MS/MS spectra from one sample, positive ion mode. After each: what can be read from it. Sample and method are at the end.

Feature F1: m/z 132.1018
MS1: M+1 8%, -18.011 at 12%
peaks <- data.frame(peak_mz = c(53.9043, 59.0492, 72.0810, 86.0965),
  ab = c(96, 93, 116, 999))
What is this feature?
Ion C6H14NO2+, likely [M+H]+ of C6H13NO2; structure open. Class: Carboxylic acids and derivatives. Confidence 0.91. RT = 2.0 min CE 50.
Possible structures for C6H13NO2 [M+H]+ (probability): N-Methylvaline, CNC(C(=O)O)C(C)C 0.12; none of these 0.88
Assigned peaks: 59.0492: C3H7O+ loss of C3H7NO; 72.0810: C4H10N+ loss of C2H4O2; 86.0965: C5H12N+ loss of CH2O2

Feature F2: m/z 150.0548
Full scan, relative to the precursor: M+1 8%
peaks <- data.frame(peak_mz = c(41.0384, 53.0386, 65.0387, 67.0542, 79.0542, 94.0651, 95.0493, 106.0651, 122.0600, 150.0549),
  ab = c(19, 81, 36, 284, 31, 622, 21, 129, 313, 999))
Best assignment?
The ion is C8H8NO2+. Class: Pyridines and derivatives. Confidence 1.00. RT = 2.0 min CE 50.
Assigned peaks: 53.0386: C4H5+ loss of C4H3NO2; 65.0387: C5H5+ loss of C3H3NO2; 67.0542: C5H7+ loss of C3HNO2; 79.0542: C6H7+ loss of C2HNO2; 94.0651: C6H8N+ loss of C2O2; 106.0651: C7H8N+ loss of CO2; 122.0600: C7H8NO+ loss of CO; 150.0549: precursor

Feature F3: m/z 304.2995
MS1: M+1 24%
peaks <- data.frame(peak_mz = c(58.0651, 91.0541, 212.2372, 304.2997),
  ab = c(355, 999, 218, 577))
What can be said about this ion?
The ion is C21H38N+. Class: Benzene and substituted derivatives. Confidence 1.00. RT = 2.0 min CE 50.
Assigned peaks: 58.0651: C3H8N+; 91.0541: C7H7+; 212.2372: C14H30N+ loss of C7H8; 304.2997: precursor

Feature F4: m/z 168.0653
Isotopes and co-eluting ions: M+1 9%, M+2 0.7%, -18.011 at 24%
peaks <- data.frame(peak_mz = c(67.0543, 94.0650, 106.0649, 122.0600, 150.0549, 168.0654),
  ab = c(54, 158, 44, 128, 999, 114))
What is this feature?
Ion C8H10NO3+, likely [M+H]+ of C8H9NO3; structure open. Class: Pyridines and derivatives. Confidence 1.00. RT = 2.0 min CE 50.
Possible structures for C8H9NO3 [M+H]+ (probability): Pyridoxal, Cc1ncc(CO)c(C=O)c1O 0.15; none of these 0.85
Assigned peaks: 67.0543: C5H7+; 94.0650: C6H8N+ loss of C2H2O3; 106.0649: C7H8N+ loss of CH2O3; 122.0600: C7H8NO+ loss of CH2O2; 150.0549: C8H8NO2+ loss of H2O; 168.0654: precursor

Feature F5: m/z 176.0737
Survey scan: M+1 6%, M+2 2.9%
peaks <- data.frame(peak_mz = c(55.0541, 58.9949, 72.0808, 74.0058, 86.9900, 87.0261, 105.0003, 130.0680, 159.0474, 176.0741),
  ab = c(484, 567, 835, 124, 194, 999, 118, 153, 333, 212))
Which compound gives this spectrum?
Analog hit: S-allyl-L-cysteine | C=CCSCC(N)C(=O)O | [M+H]+ | delta +14.0157 | +CH2. That gives C7H13NO2S ([M+H]+). The formula is firmer than the structure. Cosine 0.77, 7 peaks. RT = 2.0 min CE 50.
Assigned peaks: 55.0541: C4H7+; 58.9949: C2H3S+; 74.0058: C2H4NS+; 86.9900: C3H3OS+ loss of C4H11NO; 87.0261: C4H7S+ loss of C3H7NO2; 130.0680: C6H12NS+ loss of CH2O2; 159.0474: C7H11O2S+ loss of NH3; 176.0741: precursor

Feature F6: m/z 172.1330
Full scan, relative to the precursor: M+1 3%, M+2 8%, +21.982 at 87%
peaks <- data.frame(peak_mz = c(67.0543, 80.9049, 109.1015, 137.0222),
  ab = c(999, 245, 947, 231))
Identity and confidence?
The ion is C9H18NO2+. Confidence 0.99. RT = 2.0 min CE 50.
Assigned peaks: 67.0543: C5H7+; 109.1015: C8H13+ loss of CH5NO2

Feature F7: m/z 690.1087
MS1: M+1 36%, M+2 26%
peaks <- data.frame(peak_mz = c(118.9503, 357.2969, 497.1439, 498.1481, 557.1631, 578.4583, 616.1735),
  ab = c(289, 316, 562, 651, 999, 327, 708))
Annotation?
Unknown. RT = 2.0 min CE 50.

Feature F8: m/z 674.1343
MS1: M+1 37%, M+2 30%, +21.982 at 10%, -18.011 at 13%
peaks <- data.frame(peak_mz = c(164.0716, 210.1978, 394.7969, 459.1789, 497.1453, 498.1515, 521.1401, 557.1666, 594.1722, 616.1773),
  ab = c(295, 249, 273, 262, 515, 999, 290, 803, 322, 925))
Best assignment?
No annotation. RT = 2.0 min CE 50.

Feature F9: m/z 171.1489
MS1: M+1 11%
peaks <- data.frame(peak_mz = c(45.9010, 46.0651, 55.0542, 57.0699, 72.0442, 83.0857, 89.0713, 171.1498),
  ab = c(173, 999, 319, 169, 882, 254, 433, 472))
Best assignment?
C9H18N2O, seen as [M+H]+; assigned to 3-Cyclohexyl-1,1-dimethylurea, CN(C)C(=O)NC1CCCCC1. Class: Organic carbonic acids and derivatives. Confidence 0.92. RT = 2.0 min CE 50.
Possible structures for C9H18N2O [M+H]+ (probability): 3-Cyclohexyl-1,1-dimethylurea, CN(C)C(=O)NC1CCCCC1 0.92; none of these 0.08
Assigned peaks: 46.0651: C2H8N+; 55.0542: C4H7+; 57.0699: C4H9+; 72.0442: C3H6NO+ loss of C6H13N; 83.0857: C6H11+ loss of C3H8N2O; 89.0713: C3H9N2O+ loss of C6H10; 171.1498: precursor

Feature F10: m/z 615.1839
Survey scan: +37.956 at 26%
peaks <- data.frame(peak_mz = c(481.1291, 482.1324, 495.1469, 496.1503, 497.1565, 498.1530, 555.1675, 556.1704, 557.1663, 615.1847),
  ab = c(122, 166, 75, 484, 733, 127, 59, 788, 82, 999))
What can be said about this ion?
Unknown. RT = 2.0 min CE 50.

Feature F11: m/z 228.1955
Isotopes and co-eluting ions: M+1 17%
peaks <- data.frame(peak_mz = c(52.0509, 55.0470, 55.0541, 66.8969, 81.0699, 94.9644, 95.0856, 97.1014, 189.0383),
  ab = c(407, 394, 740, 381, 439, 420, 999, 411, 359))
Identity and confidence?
The ion is C13H26NO2+. Confidence 1.00. RT = 2.0 min CE 50.
Possible structures for C13H22O2 [M+NH4]+ (probability): Neryl propionate, CCC(=O)OCC=C(C)CCC=C(C)C 0.30; none of these 0.70
Assigned peaks: 55.0541: C4H7+; 81.0699: C6H9+; 95.0856: C7H11+; 97.1014: C7H13+

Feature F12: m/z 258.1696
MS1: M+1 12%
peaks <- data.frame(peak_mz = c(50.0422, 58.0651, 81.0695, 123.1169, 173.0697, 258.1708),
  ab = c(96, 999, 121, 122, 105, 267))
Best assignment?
The ion is C13H24NO4+. Confidence 0.98. RT = 2.0 min CE 50.
Possible structures for C13H23NO4 [M+H]+ (probability): 4-oxo-4-(2,2,6,6-tetramethylpiperidin-4-yl)oxybutanoic acid, CC1(C)CC(OC(=O)CCC(=O)O)CC(C)(C)N1 0.15; COC(=O)CC(=O)OC1CC(C)(C)NC(C)(C)C1 0.05; C=CCN(C(=O)OC(C)(C)C)C(=O)OC(C)(C)C 0.04; none of these 0.76
Assigned peaks: 58.0651: C3H8N+; 81.0695: C6H9+; 123.1169: C9H15+; 258.1708: precursor

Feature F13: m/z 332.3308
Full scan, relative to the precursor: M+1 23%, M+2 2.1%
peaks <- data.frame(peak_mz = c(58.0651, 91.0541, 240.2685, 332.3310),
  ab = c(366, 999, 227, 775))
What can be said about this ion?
[M]+ of C23H42N: Benzyl-dimethyl-tetradecylammonium, CCCCCCCCCCCCCC[N+](C)(C)Cc1ccccc1, or an isomer much like it. Class: Benzene and substituted derivatives. Confidence 0.97. RT = 2.1 min CE 50.
Possible structures for C23H42N [M]+ (probability): Benzyl-dimethyl-tetradecylammonium, CCCCCCCCCCCCCC[N+](C)(C)Cc1ccccc1 0.97; none of these 0.03
Assigned peaks: 58.0651: C3H8N+; 91.0541: C7H7+; 240.2685: C16H34N+ loss of C7H8; 332.3310: precursor

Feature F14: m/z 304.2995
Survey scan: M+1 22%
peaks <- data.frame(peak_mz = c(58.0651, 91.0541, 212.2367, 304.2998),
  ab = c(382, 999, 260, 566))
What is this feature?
The ion is C21H38N+. Class: Benzene and substituted derivatives. Confidence 1.00. RT = 2.1 min CE 50.
Assigned peaks: 58.0651: C3H8N+; 91.0541: C7H7+; 212.2367: C14H30N+ loss of C7H8; 304.2998: precursor

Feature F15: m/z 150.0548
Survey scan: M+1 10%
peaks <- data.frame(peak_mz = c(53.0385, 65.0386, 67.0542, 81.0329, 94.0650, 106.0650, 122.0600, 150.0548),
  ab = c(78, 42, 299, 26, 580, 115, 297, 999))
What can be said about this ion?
The ion is C8H8NO2+. Class: Pyridines and derivatives. Confidence 1.00. RT = 2.1 min CE 50.
Assigned peaks: 53.0385: C4H5+ loss of C4H3NO2; 65.0386: C5H5+ loss of C3H3NO2; 67.0542: C5H7+ loss of C3HNO2; 81.0329: C5H5O+ loss of C3H3NO; 94.0650: C6H8N+ loss of C2O2; 106.0650: C7H8N+ loss of CO2; 122.0600: C7H8NO+ loss of CO; 150.0548: precursor

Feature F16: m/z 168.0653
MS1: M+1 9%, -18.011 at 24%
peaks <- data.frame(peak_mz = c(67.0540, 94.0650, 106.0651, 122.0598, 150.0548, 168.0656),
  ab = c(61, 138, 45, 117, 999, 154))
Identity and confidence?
Ion C8H10NO3+, likely [M+H]+ of C8H9NO3; structure open. Class: Pyridines and derivatives. Confidence 1.00. RT = 2.1 min CE 50.
Possible structures for C8H9NO3 [M+H]+ (probability): Pyridoxal, Cc1ncc(CO)c(C=O)c1O 0.15; none of these 0.85
Assigned peaks: 67.0540: C5H7+; 94.0650: C6H8N+ loss of C2H2O3; 106.0651: C7H8N+ loss of CH2O3; 122.0598: C7H8NO+ loss of CH2O2; 150.0548: C8H8NO2+ loss of H2O; 168.0656: precursor

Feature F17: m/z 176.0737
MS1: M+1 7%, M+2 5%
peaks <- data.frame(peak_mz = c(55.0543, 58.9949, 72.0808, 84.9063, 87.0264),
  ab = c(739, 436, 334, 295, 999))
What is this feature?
The ion is C7H14NO2S+. Class: Carboxylic acids and derivatives. Confidence 1.00. RT = 2.1 min CE 50.
Assigned peaks: 55.0543: C4H7+; 58.9949: C2H3S+; 72.0808: C4H10N+; 87.0264: C4H7S+ loss of C3H7NO2

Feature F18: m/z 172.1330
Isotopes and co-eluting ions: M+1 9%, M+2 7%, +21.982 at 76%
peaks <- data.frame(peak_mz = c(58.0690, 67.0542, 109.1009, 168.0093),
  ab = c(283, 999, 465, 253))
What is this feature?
The ion is C9H18NO2+. Confidence 0.99. RT = 2.1 min CE 50.
Assigned peaks: 67.0542: C5H7+; 109.1009: C8H13+ loss of CH5NO2

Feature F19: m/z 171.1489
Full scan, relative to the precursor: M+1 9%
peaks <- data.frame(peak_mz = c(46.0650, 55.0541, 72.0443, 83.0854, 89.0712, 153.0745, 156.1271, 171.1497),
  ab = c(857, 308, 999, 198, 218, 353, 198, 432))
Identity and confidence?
C9H18N2O, seen as [M+H]+; assigned to 3-Cyclohexyl-1,1-dimethylurea, CN(C)C(=O)NC1CCCCC1. Class: Organic carbonic acids and derivatives. Confidence 0.91. RT = 2.1 min CE 50.
Possible structures for C9H18N2O [M+H]+ (probability): 3-Cyclohexyl-1,1-dimethylurea, CN(C)C(=O)NC1CCCCC1 0.91; none of these 0.09
Assigned peaks: 46.0650: C2H8N+; 55.0541: C4H7+; 72.0443: C3H6NO+ loss of C6H13N; 83.0854: C6H11+ loss of C3H8N2O; 89.0712: C3H9N2O+ loss of C6H10; 171.1497: precursor

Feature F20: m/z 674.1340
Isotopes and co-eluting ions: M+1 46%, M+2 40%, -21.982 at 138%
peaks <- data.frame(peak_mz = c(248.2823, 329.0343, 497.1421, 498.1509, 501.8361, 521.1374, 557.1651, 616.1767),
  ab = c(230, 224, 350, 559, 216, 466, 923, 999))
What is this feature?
Not annotated. RT = 2.1 min CE 50.

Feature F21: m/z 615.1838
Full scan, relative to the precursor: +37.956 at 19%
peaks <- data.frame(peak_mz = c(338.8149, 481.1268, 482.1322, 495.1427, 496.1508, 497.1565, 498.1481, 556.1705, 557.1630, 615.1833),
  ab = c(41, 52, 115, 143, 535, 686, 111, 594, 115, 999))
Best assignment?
Unknown. RT = 2.1 min CE 50.

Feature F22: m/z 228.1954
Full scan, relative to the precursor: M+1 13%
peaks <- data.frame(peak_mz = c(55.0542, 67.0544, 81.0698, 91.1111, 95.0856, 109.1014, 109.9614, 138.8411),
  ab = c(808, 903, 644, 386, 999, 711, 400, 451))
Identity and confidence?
The ion is C13H26NO2+. Confidence 1.00. RT = 2.1 min CE 50.
Assigned peaks: 55.0542: C4H7+; 67.0544: C5H7+; 81.0698: C6H9+; 95.0856: C7H11+; 109.1014: C8H13+

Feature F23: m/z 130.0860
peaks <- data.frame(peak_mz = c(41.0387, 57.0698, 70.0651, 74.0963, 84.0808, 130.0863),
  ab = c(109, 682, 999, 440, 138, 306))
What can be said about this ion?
Ion C6H12NO2+, likely [M+H]+ of C6H11NO2; structure open. Confidence 0.98. RT = 2.1 min CE 50.
Possible structures for C6H11NO2 [M+H]+ (probability): O=C(O)CC1CCCN1 0.05; Methyl D-prolinate, COC(=O)C1CCCN1 0.05; none of these 0.90
Assigned peaks: 41.0387: C3H5+ loss of C3H7NO2; 57.0698: C4H9+ loss of C2H3NO2; 70.0651: C4H8N+ loss of C2H4O2; 74.0963: C4H12N+ loss of C2O2; 84.0808: C5H10N+ loss of CH2O2; 130.0863: precursor

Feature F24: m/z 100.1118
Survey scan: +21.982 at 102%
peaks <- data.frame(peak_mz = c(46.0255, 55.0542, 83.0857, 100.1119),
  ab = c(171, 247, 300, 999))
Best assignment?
The ion is C6H14N+. Confidence 1.00. RT = 2.1 min CE 50.
Assigned peaks: 55.0542: C4H7+ loss of C2H7N; 83.0857: C6H11+ loss of NH3; 100.1119: precursor

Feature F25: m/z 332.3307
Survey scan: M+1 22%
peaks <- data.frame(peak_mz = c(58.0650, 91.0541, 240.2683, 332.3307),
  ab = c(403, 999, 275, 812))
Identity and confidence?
[M]+ of C23H42N: Benzyl-dimethyl-tetradecylammonium, CCCCCCCCCCCCCC[N+](C)(C)Cc1ccccc1, or an isomer much like it. Class: Benzene and substituted derivatives. Confidence 0.97. RT = 2.1 min CE 50.
Possible structures for C23H42N [M]+ (probability): Benzyl-dimethyl-tetradecylammonium, CCCCCCCCCCCCCC[N+](C)(C)Cc1ccccc1 0.97; none of these 0.03
Assigned peaks: 58.0650: C3H8N+; 91.0541: C7H7+; 240.2683: C16H34N+ loss of C7H8; 332.3307: precursor

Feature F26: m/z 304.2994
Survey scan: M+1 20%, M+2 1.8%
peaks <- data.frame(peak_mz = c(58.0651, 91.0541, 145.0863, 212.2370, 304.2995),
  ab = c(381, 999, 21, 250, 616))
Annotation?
The ion is C21H38N+. Class: Benzene and substituted derivatives. Confidence 1.00. RT = 2.1 min CE 50.
Assigned peaks: 58.0651: C3H8N+; 91.0541: C7H7+; 212.2370: C14H30N+ loss of C7H8; 304.2995: precursor

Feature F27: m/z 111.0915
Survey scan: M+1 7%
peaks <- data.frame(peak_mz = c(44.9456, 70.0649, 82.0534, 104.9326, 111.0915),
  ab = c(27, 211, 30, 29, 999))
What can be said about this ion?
The ion is C6H11N2+. Confidence 0.99. RT = 2.1 min CE 50.
Assigned peaks: 70.0649: C4H8N+ loss of C2H3N; 111.0915: precursor

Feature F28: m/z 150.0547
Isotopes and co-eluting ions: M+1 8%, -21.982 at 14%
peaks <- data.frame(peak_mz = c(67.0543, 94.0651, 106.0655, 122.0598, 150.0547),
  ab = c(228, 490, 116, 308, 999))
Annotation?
The ion is C8H8NO2+. Confidence 1.00. RT = 2.1 min CE 50.
Possible structures for C8H9NO3 [M+H-H2O]+ (probability): Pyridoxal, Cc1ncc(CO)c(C=O)c1O 0.18; none of these 0.82
Assigned peaks: 67.0543: C5H7+ loss of C3HNO2; 94.0651: C6H8N+ loss of C2O2; 106.0655: C7H8N+ loss of CO2; 122.0598: C7H8NO+ loss of CO; 150.0547: precursor

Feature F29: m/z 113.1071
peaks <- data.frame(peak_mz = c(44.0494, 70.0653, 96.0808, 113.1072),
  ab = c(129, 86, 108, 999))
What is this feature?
The ion is C6H13N2+. Confidence 1.00. RT = 2.1 min CE 50.
Possible structures for C6H12N2 [M+H]+ (probability): 2,4,5-trimethyl-2,3-dihydro-1H-imidazole, CC1=C(C)NC(C)N1 0.06; 5,6-dimethyl-1,2,3,6-tetrahydropyrazine, CC1=NCCNC1C 0.06; 1,2,3,6,7,8-hexahydro-1,4-diazocine, C1=NCCNCCC1 0.06; 1-[(2R)-pyrrolidin-2-yl]ethanimine, CC(=N)C1CCCN1 0.03; none of these 0.79
Assigned peaks: 44.0494: C2H6N+ loss of C4H7N; 70.0653: C4H8N+ loss of C2H5N; 96.0808: C6H10N+ loss of NH3; 113.1072: precursor

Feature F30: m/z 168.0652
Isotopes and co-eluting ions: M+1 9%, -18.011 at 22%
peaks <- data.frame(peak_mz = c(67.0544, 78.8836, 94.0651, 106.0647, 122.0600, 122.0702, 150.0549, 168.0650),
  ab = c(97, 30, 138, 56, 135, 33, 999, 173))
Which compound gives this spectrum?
Ion C8H10NO3+, likely [M+H]+ of C8H9NO3; structure open. Class: Pyridines and derivatives. Confidence 1.00. RT = 2.2 min CE 50.
Possible structures for C8H9NO3 [M+H]+ (probability): Pyridoxal, Cc1ncc(CO)c(C=O)c1O 0.15; none of these 0.85
Assigned peaks: 67.0544: C5H7+; 94.0651: C6H8N+ loss of C2H2O3; 106.0647: C7H8N+ loss of CH2O3; 122.0600: C7H8NO+ loss of CH2O2; 150.0549: C8H8NO2+ loss of H2O; 168.0650: precursor

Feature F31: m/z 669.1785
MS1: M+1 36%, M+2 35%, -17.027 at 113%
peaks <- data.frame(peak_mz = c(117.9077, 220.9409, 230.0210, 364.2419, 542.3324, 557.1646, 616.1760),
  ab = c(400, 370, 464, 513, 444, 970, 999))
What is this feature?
Unknown. RT = 2.2 min CE 50.

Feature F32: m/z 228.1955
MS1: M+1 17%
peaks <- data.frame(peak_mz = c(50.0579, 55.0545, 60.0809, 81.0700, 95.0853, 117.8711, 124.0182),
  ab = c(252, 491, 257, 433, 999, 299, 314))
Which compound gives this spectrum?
The ion is C13H26NO2+. Confidence 1.00. RT = 2.2 min CE 50.
Assigned peaks: 55.0545: C4H7+; 81.0700: C6H9+; 95.0853: C7H11+

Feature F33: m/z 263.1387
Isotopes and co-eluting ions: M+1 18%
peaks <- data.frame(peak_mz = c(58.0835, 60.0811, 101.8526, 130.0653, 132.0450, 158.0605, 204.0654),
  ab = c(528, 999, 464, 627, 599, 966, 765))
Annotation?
The ion is C14H19N2O3+. Confidence 1.00. RT = 2.2 min CE 50.
Possible structures for C14H18N2O3 [M]+ (probability): C[N+](C)(C)C(Cc1c[nH]c2ccc(O)cc12)C(=O)[O-] 0.30; none of these 0.70
Assigned peaks: 60.0811: C3H10N+; 130.0653: C9H8N+; 132.0450: C8H6NO+; 158.0605: C10H8NO+; 204.0654: C11H10NO3+ loss of C3H9N

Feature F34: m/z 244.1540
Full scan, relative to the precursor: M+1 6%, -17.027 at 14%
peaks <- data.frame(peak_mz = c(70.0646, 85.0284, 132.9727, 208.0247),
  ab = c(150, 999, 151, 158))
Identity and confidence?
The ion is C12H22NO4+. Confidence 0.96. RT = 2.2 min CE 50.
Assigned peaks: 70.0646: C4H8N+; 85.0284: C4H5O2+

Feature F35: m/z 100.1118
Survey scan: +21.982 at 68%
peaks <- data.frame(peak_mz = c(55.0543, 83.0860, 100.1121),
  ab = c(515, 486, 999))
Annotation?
The ion is C6H14N+. Confidence 1.00. RT = 2.2 min CE 50.
Assigned peaks: 55.0543: C4H7+ loss of C2H7N; 83.0860: C6H11+ loss of NH3; 100.1121: precursor

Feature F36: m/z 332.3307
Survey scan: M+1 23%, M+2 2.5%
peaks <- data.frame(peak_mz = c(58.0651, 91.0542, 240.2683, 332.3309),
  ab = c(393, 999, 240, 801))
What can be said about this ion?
[M]+ of C23H42N: Benzyl-dimethyl-tetradecylammonium, CCCCCCCCCCCCCC[N+](C)(C)Cc1ccccc1, or an isomer much like it. Class: Benzene and substituted derivatives. Confidence 0.97. RT = 2.2 min CE 50.
Possible structures for C23H42N [M]+ (probability): Benzyl-dimethyl-tetradecylammonium, CCCCCCCCCCCCCC[N+](C)(C)Cc1ccccc1 0.97; none of these 0.03
Assigned peaks: 58.0651: C3H8N+; 91.0542: C7H7+; 240.2683: C16H34N+ loss of C7H8; 332.3309: precursor

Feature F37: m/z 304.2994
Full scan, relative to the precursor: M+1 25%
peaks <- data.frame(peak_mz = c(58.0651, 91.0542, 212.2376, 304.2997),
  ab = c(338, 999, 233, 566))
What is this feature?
[M]+ of C21H38N: Benzododecinium, CCCCCCCCCCCC[N+](C)(C)Cc1ccccc1, or an isomer much like it. Class: Benzene and substituted derivatives. Confidence 0.97. RT = 2.2 min CE 50.
Possible structures for C21H38N [M]+ (probability): Benzododecinium, CCCCCCCCCCCC[N+](C)(C)Cc1ccccc1 0.97; none of these 0.03
Assigned peaks: 58.0651: C3H8N+; 91.0542: C7H7+; 212.2376: C14H30N+ loss of C7H8; 304.2997: precursor

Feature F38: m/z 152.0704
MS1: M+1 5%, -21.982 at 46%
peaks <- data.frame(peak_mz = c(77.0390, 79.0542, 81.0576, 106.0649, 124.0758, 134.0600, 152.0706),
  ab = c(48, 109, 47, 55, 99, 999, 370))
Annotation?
The ion is C8H10NO2+. Confidence 1.00. RT = 2.2 min CE 50.
Assigned peaks: 77.0390: C6H5+ loss of C2H5NO2; 79.0542: C6H7+ loss of C2H3NO2; 106.0649: C7H8N+ loss of CH2O2; 124.0758: C7H10NO+ loss of CO; 134.0600: C8H8NO+ loss of H2O; 152.0706: precursor

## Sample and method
Instrument: Thermo Orbitrap Exploris 240
Sample: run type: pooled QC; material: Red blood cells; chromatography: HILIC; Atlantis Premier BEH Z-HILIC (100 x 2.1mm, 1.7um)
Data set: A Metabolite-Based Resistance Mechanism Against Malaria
